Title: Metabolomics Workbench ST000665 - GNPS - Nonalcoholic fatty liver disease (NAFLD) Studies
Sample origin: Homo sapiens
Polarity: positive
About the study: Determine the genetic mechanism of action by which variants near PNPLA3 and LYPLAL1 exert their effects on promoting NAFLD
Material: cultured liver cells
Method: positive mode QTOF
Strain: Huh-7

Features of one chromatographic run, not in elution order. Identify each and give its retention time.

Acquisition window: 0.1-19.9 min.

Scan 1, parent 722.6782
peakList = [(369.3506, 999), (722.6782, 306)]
cholesteryl ester; CE 22:2; C49H84O2; [M+NH4]+. The chain is known only by its carbons and double bonds. It comes off at 11.4 min.
Peak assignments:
m/z 369.3506 C27H45+
m/z 722.6782 precursor

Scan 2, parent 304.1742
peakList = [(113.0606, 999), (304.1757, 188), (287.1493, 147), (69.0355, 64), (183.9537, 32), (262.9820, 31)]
Composition C14H26NO6+; not identified further. Likely class: Carboxylic acids and derivatives. Estimated probability 1.00. It comes off at 14.1 min.
Peak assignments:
m/z 113.0606 C6H9O2+ loss of C8H17NO4
m/z 287.1493 C14H23O6+ loss of NH3
m/z 304.1757 precursor

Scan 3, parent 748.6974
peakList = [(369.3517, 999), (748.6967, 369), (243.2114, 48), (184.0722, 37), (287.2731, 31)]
[M+NH4]+ of CE 24:3, C51H86O2 (rule-based lipid annotation). Double-bond position and branching are not determined. It comes off at 11.5 min.
Peak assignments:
m/z 243.2114 C18H27+
m/z 369.3517 C27H45+
m/z 748.6967 precursor

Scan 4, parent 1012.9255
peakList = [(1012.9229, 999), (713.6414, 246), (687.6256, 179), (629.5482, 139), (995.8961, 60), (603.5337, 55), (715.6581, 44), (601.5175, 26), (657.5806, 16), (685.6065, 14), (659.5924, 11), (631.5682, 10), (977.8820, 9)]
triacylglycerol; TG 62:4; C65H118O6; [M+NH4]+. It comes off at 11.4 min.
Peak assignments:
m/z 601.5175 C39H69O4+
m/z 603.5337 C39H71O4+
m/z 629.5482 C41H73O4+
m/z 631.5682 C41H75O4+
m/z 657.5806 C43H77O4+
m/z 687.6256 C45H83O4+
m/z 713.6414 C47H85O4+
m/z 715.6581 C47H87O4+
m/z 995.8961 C65H119O6+ loss of NH3
m/z 1012.9229 precursor

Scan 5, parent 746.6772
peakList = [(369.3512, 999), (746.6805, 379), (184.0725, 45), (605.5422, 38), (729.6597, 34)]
cholesteryl ester; CE 24:4; C51H84O2; [M+NH4]+. It comes off at 11.2 min.
Peak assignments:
m/z 369.3512 C27H45+
m/z 746.6805 precursor

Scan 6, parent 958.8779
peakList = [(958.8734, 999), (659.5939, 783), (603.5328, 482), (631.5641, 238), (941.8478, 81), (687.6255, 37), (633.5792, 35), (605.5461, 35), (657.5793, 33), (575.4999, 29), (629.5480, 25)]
Level 3: TG 58:3 | C61H112O6 | [M+NH4]+. It comes off at 11.1 min.
Peak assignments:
m/z 603.5328 C39H71O4+
m/z 631.5641 C41H75O4+
m/z 633.5792 C41H77O4+
m/z 657.5793 C43H77O4+
m/z 659.5939 C43H79O4+
m/z 687.6255 C45H83O4+
m/z 958.8734 precursor

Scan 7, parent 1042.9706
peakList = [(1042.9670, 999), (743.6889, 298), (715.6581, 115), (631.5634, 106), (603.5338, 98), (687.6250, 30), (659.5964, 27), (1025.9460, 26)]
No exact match. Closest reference: TG 60:2 ([M+NH4]+ 988.9267), shifted by +54.0470 (+C4H6). Formula C67H124O6, [M+NH4]+. The formula is firmer than the structure. It comes off at 11.9 min.
Peak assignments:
m/z 659.5964 C43H79O4+
m/z 687.6250 C45H83O4+
m/z 743.6889 C49H91O4+
m/z 1042.9670 precursor
